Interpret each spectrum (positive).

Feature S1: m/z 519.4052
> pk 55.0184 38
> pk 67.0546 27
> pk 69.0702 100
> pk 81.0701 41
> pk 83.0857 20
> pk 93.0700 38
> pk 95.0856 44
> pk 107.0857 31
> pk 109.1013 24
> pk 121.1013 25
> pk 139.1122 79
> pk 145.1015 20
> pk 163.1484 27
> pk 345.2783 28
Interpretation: C32H55O5+; most likely C32H54O5 as [M+H]+. No structure assigned. Estimated probability 0.73. Eluted at 6.1 min.
Fragment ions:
345.2783 C23H37O2+
163.1484 C12H19+
145.1015 C11H13+
139.1122 C9H15O+
121.1013 C9H13+
109.1013 C8H13+
107.0857 C8H11+
95.0856 C7H11+
93.0700 C7H9+
83.0857 C6H11+
81.0701 C6H9+
69.0702 C5H9+
67.0546 C5H7+
55.0184 C3H3O+

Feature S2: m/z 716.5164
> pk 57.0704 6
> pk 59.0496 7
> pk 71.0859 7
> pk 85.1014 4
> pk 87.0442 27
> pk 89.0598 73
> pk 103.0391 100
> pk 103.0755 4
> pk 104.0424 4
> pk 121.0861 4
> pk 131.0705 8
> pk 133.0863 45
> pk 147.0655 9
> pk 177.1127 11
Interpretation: C35H74NO13+; most likely C35H70O13 as [M+NH4]+. No structure assigned. Class: Carboxylic acids and derivatives. Estimated probability 0.97. Eluted at 6.2 min.
Ranked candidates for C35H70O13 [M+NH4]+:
CCCCCCCCCCCCCOCCOCCOCCOCCOCCOCCOCCOCCOCCOCCOCC(=O)O: 18%
CCCCCCCCCCCCCOC(=O)COCCOCCOCCOCCOCCOCCOCCOCCOCCOCCO (in silico): 3%
not listed: 79%
Fragment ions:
177.1127 C8H17O4+
147.0655 C6H11O4+
133.0863 C6H13O3+
131.0705 C6H11O3+
103.0391 C4H7O3+
89.0598 C4H9O2+
87.0442 C4H7O2+
71.0859 C5H11+
59.0496 C3H7O+
57.0704 C4H9+

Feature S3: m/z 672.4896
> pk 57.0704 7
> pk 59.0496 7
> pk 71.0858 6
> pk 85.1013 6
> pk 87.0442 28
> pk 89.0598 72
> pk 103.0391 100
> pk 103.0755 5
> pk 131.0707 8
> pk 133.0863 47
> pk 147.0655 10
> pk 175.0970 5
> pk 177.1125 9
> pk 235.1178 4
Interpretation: C33H70NO12+; most likely C33H66O12 as [M+NH4]+. No structure assigned. Estimated probability 0.99. Eluted at 6.2 min.
Fragment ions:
235.1178 C10H19O6+
177.1125 C8H17O4+
175.0970 C8H15O4+
147.0655 C6H11O4+
133.0863 C6H13O3+
131.0707 C6H11O3+
103.0755 C5H11O2+
103.0391 C4H7O3+
89.0598 C4H9O2+
87.0442 C4H7O2+
85.1013 C6H13+
71.0858 C5H11+
59.0496 C3H7O+
57.0704 C4H9+

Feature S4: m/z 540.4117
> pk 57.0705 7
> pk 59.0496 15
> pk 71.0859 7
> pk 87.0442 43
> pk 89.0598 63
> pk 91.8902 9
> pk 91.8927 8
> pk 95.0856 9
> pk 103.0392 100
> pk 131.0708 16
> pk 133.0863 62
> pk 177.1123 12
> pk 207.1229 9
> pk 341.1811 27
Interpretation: C27H58NO9+; most likely C27H54O9 as [M+NH4]+. No structure assigned. Class: Carboxylic acids and derivatives. Estimated probability 0.92. Eluted at 6.2 min.
Ranked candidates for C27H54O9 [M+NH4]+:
CCCCCCCCCCCCCOCCOCCOCCOCCOCCOCCOCC(=O)O: 13%
not listed: 87%
Fragment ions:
341.1811 C14H29O9+
207.1229 C9H19O5+
177.1123 C8H17O4+
133.0863 C6H13O3+
131.0708 C6H11O3+
103.0392 C4H7O3+
95.0856 C7H11+
89.0598 C4H9O2+
87.0442 C4H7O2+
71.0859 C5H11+
59.0496 C3H7O+
57.0705 C4H9+

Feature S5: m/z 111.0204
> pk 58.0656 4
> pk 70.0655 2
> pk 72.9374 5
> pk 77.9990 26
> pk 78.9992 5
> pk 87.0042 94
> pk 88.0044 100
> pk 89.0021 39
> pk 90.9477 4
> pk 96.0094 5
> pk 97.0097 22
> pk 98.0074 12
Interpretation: No annotation. Eluted at 6.3 min.

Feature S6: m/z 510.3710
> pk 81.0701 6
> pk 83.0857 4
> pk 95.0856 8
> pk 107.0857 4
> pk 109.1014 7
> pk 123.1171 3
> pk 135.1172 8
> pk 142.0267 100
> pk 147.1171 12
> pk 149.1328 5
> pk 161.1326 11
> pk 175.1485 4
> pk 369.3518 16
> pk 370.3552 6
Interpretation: [M+H]+ of C29H52NO4P; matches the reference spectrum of CC(C)CCCC(C)C1CCC2C3CC=C4CC(OP(=O)(O)OCCN)CCC4(C)C3CCC12C. Eluted at 6.3 min.
Fragment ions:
369.3518 C27H45+ (piece *C1CCC2(C)C(=CCC3C2CCC2(C)C(C(C)CCCC(C)C)CCC32)C1)
175.1485 C13H19+
161.1326 C12H17+
149.1328 C11H17+
147.1171 C11H15+
142.0267 C2H9NO4P+
135.1172 C10H15+
123.1171 C9H15+
109.1014 C8H13+
107.0857 C8H11+
95.0856 C7H11+
83.0857 C6H11+
81.0701 C6H9+

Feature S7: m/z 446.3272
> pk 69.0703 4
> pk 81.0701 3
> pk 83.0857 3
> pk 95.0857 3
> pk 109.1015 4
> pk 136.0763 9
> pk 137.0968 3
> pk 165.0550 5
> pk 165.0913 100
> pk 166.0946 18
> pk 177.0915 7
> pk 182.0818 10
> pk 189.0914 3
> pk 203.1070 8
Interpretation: The ion is C27H44NO4+. Estimated probability 0.98. Eluted at 6.4 min.
Fragment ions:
203.1070 C13H15O2+
182.0818 C9H12NO3+
177.0915 C11H13O2+
165.0913 C10H13O2+
165.0550 C9H9O3+
136.0763 C8H10NO+
69.0703 C5H9+

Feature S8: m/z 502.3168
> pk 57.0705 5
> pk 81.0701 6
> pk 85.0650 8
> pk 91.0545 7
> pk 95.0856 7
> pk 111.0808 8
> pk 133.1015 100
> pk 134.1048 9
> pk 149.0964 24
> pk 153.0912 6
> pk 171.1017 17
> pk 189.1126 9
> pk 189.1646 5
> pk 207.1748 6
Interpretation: The ion is C29H44NO6+. Class: Benzene and substituted derivatives. Estimated probability 1.00. Eluted at 6.4 min.
Fragment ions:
207.1748 C14H23O+
189.1646 C14H21+
189.1126 C9H17O4+
171.1017 C9H15O3+
153.0912 C9H13O2+
149.0964 C10H13O+
133.1015 C10H13+
111.0808 C7H11O+
95.0856 C7H11+
91.0545 C7H7+
85.0650 C5H9O+
81.0701 C6H9+
57.0705 C4H9+

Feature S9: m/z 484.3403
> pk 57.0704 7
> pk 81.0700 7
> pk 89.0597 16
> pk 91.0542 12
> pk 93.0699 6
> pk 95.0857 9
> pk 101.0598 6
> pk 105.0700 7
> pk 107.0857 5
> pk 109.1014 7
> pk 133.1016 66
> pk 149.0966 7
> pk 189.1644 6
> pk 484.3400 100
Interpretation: C28H47NNaO4+; most likely C28H47NO4 as [M+Na]+. No structure assigned. This ion alone may not settle the call. Estimated probability 0.92. Eluted at 6.4 min.
Fragment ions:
484.3400 C28H47NNaO4+ (precursor)
189.1644 C14H21+
149.0966 C10H13O+
133.1016 C10H13+
109.1014 C8H13+
107.0857 C8H11+
105.0700 C8H9+
101.0598 C5H9O2+
95.0857 C7H11+
93.0699 C7H9+
91.0542 C7H7+
81.0700 C6H9+
57.0704 C4H9+

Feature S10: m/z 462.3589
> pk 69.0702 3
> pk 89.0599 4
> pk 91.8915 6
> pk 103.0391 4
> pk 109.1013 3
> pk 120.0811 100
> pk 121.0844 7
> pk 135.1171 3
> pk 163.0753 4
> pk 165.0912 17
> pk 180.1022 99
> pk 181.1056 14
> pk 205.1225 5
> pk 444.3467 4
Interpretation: C28H48NO4+; most likely C28H47NO4 as [M+H]+. No structure assigned. Estimated probability 0.97. Eluted at 6.5 min.
Ranked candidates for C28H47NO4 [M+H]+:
CCCCCCC(O)CCCCCCCCCCC(=O)NC(Cc1ccccc1)C(=O)OC (in silico): 13%
CCCCCCCCCCCCCCCC(O)CC(=O)NC(Cc1ccccc1)C(=O)OC (in silico): 5%
not listed: 82%
Fragment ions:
205.1225 C13H17O2+
180.1022 C10H14NO2+
165.0912 C10H13O2+
163.0753 C10H11O2+
120.0811 C8H10N+
103.0391 C4H7O3+

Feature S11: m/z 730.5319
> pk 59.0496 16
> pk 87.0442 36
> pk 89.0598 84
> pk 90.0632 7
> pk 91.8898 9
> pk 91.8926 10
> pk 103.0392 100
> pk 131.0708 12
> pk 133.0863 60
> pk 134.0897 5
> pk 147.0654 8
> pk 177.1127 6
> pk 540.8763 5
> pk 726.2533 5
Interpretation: C36H76NO13+; most likely C36H72O13 as [M+NH4]+. No structure assigned. Class: Carboxylic acids and derivatives. Estimated probability 0.96. Eluted at 6.5 min.
Ranked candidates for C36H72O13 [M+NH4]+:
CCCCCCCCCCOCCOCCOCCOCCOCCOCCOCCOCCOCCOCCOCC(=O)OC(C)(C)C: 13%
CCCCCCCCCCCCCCOC(=O)COCCOCCOCCOCCOCCOCCOCCOCCOCCOCCO (in silico): 9%
CCCCCCCCCCCCCCOCCOCCOCCOCCOCCOCCOCCOCCOCCOCCOCC(=O)O: 8%
not listed: 70%
Fragment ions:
177.1127 C8H17O4+
147.0654 C6H11O4+
133.0863 C6H13O3+
131.0708 C6H11O3+
103.0392 C4H7O3+
89.0598 C4H9O2+
87.0442 C4H7O2+
59.0496 C3H7O+

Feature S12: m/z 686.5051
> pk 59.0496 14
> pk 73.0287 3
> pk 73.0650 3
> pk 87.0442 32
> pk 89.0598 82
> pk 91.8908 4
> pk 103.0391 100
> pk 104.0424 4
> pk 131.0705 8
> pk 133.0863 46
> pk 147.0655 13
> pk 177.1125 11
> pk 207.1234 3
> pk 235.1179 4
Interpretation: C34H72NO12+; most likely C34H68O12 as [M+NH4]+. No structure assigned. Class: Carboxylic acids and derivatives. Estimated probability 0.98. Eluted at 6.5 min.
Ranked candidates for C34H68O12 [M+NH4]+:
CCCCCCCCCCCCCCOCCOCCOCCOCCOCCOCCOCCOCCOCCOCC(=O)O: 11%
CCCCCCCCCCOCCOCCOCCOCCOCCOCCOCCOCCOCCOCC(=O)OC(C)(C)C: 7%
CCCCCCCCCCCCCCOC(=O)COCCOCCOCCOCCOCCOCCOCCOCCOCCO (in silico): 5%
not listed: 77%
Fragment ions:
235.1179 C10H19O6+
177.1125 C8H17O4+
147.0655 C6H11O4+
133.0863 C6H13O3+
131.0705 C6H11O3+
103.0391 C4H7O3+
89.0598 C4H9O2+
87.0442 C4H7O2+
59.0496 C3H7O+

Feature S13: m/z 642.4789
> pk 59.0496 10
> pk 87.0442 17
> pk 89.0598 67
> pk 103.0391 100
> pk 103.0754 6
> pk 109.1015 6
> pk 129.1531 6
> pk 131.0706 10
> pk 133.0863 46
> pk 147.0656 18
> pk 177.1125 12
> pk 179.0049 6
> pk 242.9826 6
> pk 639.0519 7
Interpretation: C32H68NO11+; most likely C32H64O11 as [M+NH4]+. No structure assigned. Class: Carboxylic acids and derivatives. Estimated probability 0.97. Eluted at 6.5 min.
Ranked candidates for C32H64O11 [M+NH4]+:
CCCCCCCCCCCCCCOCCOCCOCCOCCOCCOCCOCCOCCOCC(=O)O: 18%
CCCCCCCCCCOCCOCCOCCOCCOCCOCCOCCOCCOCC(=O)OC(C)(C)C: 4%
not listed: 78%
Fragment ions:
177.1125 C8H17O4+
147.0656 C6H11O4+
133.0863 C6H13O3+
131.0706 C6H11O3+
109.1015 C8H13+
103.0754 C5H11O2+
103.0391 C4H7O3+
89.0598 C4H9O2+
87.0442 C4H7O2+
59.0496 C3H7O+

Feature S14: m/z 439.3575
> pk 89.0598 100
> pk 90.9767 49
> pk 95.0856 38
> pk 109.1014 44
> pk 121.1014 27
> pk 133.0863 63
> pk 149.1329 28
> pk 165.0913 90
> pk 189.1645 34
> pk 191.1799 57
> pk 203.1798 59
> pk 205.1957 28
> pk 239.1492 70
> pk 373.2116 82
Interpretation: The ion is C30H47O2+. Class: Prenol lipids. Estimated probability 1.00. Eluted at 6.5 min.
Ranked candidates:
Oleanolic acid, CC1(C)CCC2(C(=O)O)CCC3(C)C(=CCC4C5(C)CCC(O)C(C)(C)C5CCC43C)C2C1 as [M+H-H2O]+: 15%
CC1(C)CCC2(C(=O)O)CCC3(C)C(=CCC4C5(C)CC=CC(C)(C)C5CCC43C)C2C1 as [M+H]+: 8%
Ursolic acid (Malol), CC1CC(C(=O)O)C2CCC3(C)C(=CCC4C5(C)CCC(O)C(C)(C)C5CCC43C)C2C1C as [M+H-H2O]+: 6%
Betulinic Acid, C=C(C)C1CCC2(C(=O)O)CCC3(C)C(CCC4C5(C)CCC(O)C(C)(C)C5CCC43C)C12 as [M+H-H2O]+: 6%
CC1CCC2(C(=O)O)CCC3(C)C(=CCC4C5(C)CC=CC(C)(C)C5CCC43C)C2C1C as [M+H]+: 4%
not listed: 61%
Fragment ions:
205.1957 C15H25+
203.1798 C15H23+
191.1799 C14H23+
189.1645 C14H21+
165.0913 C10H13O2+
149.1329 C11H17+
121.1014 C9H13+
109.1014 C8H13+
95.0856 C7H11+

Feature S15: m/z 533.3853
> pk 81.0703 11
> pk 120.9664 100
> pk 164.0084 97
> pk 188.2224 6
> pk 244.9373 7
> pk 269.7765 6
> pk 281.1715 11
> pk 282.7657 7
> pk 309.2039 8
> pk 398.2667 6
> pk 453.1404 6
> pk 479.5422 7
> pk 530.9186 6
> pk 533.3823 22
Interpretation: No confident match or formula. Eluted at 6.6 min.

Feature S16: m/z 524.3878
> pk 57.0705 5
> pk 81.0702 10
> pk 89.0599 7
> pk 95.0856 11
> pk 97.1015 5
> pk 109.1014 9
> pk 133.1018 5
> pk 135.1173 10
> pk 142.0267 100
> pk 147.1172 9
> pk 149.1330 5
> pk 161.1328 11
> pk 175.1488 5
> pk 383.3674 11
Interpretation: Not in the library, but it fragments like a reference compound (CCC(CCC(C)C1CCC2C3CC=C4CC(OP(=O)(O)OCCN)CCC4(C)C3CCC12C)C(C)C) offset by -14.0157 = -CH2. (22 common, 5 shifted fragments) That gives C30H54NO4P ([M+H]+). Most simply one CH2 fewer (demethylated form or lower homolog), position undetermined. The formula is firmer than the structure. Eluted at 6.6 min.
Fragment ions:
383.3674 C28H47+
175.1488 C13H19+
161.1328 C12H17+
149.1330 C11H17+
147.1172 C11H15+
142.0267 C2H9NO4P+
135.1173 C10H15+
133.1018 C10H13+
109.1014 C8H13+
97.1015 C7H13+
95.0856 C7H11+
81.0702 C6H9+
57.0705 C4H9+

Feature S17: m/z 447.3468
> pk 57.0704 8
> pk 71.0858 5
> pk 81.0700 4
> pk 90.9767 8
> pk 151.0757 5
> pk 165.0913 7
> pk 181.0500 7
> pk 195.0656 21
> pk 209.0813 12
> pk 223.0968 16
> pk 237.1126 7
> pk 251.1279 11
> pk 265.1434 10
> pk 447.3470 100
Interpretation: The ion is C28H47O4+. Estimated probability 0.93. Eluted at 6.6 min.
Fragment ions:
447.3470 C28H47O4+ (precursor)
265.1434 C15H21O4+
251.1279 C14H19O4+
237.1126 C13H17O4+
223.0968 C12H15O4+
209.0813 C11H13O4+
195.0656 C10H11O4+
181.0500 C9H9O4+
165.0913 C10H13O2+
151.0757 C9H11O2+
81.0700 C6H9+
71.0858 C5H11+
57.0704 C4H9+

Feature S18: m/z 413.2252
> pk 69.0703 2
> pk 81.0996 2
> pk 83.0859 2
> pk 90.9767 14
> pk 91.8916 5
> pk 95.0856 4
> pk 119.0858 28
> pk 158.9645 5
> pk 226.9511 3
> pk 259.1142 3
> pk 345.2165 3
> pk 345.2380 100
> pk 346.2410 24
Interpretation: No annotation. Eluted at 6.9 min.

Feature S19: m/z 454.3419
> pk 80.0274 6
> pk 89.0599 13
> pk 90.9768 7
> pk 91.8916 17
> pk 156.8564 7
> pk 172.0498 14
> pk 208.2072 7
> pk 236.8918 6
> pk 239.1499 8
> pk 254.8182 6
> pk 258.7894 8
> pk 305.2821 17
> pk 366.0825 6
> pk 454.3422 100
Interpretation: Not annotated. Eluted at 7.1 min.

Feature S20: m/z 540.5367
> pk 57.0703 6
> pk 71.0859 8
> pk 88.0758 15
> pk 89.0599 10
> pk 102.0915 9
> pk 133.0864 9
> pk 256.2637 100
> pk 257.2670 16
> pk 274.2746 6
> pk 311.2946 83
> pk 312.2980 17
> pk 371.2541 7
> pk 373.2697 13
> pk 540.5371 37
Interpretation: The ion is C34H70NO3+. Estimated probability 0.98. Eluted at 7.3 min.
Ranked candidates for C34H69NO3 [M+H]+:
2-[dodecyl(2-hydroxyethyl)amino]ethyl octadecanoate, CCCCCCCCCCCCCCCCCC(=O)OCCN(CCO)CCCCCCCCCCCC: 14%
not listed: 86%
Fragment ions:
540.5371 C34H70NO3+ (precursor)
311.2946 C20H39O2+
274.2746 C16H36NO2+
256.2637 C16H34NO+
102.0915 C5H12NO+
88.0758 C4H10NO+
71.0859 C5H11+
57.0703 C4H9+

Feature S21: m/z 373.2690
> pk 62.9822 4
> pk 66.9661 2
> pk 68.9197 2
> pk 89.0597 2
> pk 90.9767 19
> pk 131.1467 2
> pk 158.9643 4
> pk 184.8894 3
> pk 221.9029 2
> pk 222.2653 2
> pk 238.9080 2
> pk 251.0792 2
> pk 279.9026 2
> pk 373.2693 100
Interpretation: Unassigned. Eluted at 7.3 min.

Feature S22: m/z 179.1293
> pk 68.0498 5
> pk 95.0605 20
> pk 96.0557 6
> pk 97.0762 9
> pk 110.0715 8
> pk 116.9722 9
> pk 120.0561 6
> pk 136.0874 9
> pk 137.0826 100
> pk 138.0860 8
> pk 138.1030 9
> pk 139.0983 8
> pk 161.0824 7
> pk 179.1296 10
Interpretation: The ion is C9H15N4+. Estimated probability 1.00. Eluted at 7.4 min.
Fragment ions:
179.1296 C9H15N4+ (precursor)
139.0983 C6H11N4+
138.1030 C7H12N3+
137.0826 C6H9N4+
136.0874 C7H10N3+
120.0561 C6H6N3+
110.0715 C5H8N3+
97.0762 C5H9N2+
96.0557 C4H6N3+
95.0605 C5H7N2+
68.0498 C4H6N+

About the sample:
Sample origin: Homo sapiens
Instrument: Q Exactive
Preparation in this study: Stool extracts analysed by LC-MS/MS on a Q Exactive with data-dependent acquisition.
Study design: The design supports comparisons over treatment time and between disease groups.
Material: feces
Time: week 3
Clinical group: inflammatory bowel disease
Study: Untargeted Metabolomics Samples UCSD
MassIVE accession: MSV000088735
